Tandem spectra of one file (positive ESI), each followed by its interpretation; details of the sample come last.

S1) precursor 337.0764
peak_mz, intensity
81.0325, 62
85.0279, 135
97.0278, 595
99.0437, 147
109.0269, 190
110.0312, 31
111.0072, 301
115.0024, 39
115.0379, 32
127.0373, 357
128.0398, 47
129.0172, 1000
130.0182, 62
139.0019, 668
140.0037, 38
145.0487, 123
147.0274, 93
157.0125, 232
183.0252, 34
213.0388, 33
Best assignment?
The ion is C12H17O11+. (p = 0.99). RT = 0.4 min.
Assigned peaks: 157.0125: C6H5O5+; 147.0274: C5H7O5+; 145.0487: C6H9O4+; 129.0172: C5H5O4+; 127.0373: C6H7O3+; 111.0072: C5H3O3+; 109.0269: C6H5O2+; 99.0437: C5H7O2+; 97.0278: C5H5O2+; 85.0279: C4H5O2+; 81.0325: C5H5O+

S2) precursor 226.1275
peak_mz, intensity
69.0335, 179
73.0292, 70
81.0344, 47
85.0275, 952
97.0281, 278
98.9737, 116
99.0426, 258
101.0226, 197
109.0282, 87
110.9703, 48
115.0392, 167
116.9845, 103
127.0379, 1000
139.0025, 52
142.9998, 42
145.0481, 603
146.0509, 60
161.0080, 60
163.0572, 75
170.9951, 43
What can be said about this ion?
Ion C8H20NO6+, likely [M+NH4]+ of C8H16O6; structure open. Likely class: Organooxygen compounds. (p = 0.99). RT = 0.5 min.
Assigned peaks: 145.0481: C6H9O4+ loss of C2H11NO2; 127.0379: C6H7O3+ loss of C2H13NO3; 115.0392: C5H7O3+; 109.0282: C6H5O2+; 101.0226: C4H5O3+; 99.0426: C5H7O2+; 97.0281: C5H5O2+; 85.0275: C4H5O2+; 69.0335: C4H5O+
Possible structures for C8H16O6 [M+NH4]+ (probability): Eleutheroside C, CCOC1OC(CO)C(O)C(O)C1O: 0.45; Ethyl beta-d-galactofuranoside, CCOC1OC(C(O)CO)C(O)C1O: 0.13; none of these: 0.42

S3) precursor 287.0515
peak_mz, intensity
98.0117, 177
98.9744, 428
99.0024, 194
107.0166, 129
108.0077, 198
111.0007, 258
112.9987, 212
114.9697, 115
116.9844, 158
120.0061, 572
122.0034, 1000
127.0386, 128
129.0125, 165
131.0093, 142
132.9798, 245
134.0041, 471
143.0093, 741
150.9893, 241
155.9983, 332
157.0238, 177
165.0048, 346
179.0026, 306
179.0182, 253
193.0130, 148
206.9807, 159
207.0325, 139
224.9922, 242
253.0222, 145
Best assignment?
C8H11ClF3N4O2+ fits the precursor and fragments; [M+H]+ of C8H10ClF3N4O2. Structure not assigned. RT = 0.5 min.
Assigned peaks: 253.0222: C8H7ClF3N3O+•; 207.0325: C7H9ClFN2O2+ loss of CH2F2N2; 179.0182: C3H7ClF3N2O+; 134.0041: C4H2F2NO2+; 132.9798: C3H2ClN2O2+; 131.0093: C6H2F3+; 116.9844: C3H2ClN2O+; 111.0007: C3H5ClFO+; 99.0024: C5HF2+

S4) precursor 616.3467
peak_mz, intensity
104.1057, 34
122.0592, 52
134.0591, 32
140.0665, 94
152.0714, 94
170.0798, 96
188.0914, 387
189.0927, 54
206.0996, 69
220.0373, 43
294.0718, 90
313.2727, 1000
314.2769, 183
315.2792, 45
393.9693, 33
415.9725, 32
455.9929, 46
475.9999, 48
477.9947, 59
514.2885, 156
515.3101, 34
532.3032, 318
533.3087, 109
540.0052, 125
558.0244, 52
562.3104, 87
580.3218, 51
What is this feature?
Ion C27H55NO12P+, likely [M+H]+ of C27H54NO12P; structure open. Likely class: Glycerophospholipids. (p = 0.91). RT = 6.8 min.
Assigned peaks: 580.3218: C27H51NO10P+ loss of 2 H2O; 562.3104: C27H49NO9P+ loss of 3 H2O; 514.2885: C26H45NO7P+; 313.2727: C19H37O3+; 294.0718: C10H17NO7P+; 206.0996: C8H16NO5+; 188.0914: C8H14NO4+; 170.0798: C8H12NO3+; 122.0592: C7H8NO+
Possible structures for C27H54NO12P [M+H]+ (probability): CCCCCCCCCCCCCCCC(=O)OCC(O)COP(=O)(O)OCCNCC1(O)OCC(O)C(O)C1O: 0.41; CCCCCCCCCCCCCCCC(=O)OC(CO)COP(=O)(O)OCCNCC1(O)OCC(O)C(O)C1O: 0.13; none of these: 0.46

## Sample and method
Source given for the study: food metagenome
Acquired on: maXis
Method: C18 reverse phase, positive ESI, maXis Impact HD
Material: food
Extract: ethanol-water
Data set: GFOP - Food - Plate1-26;28
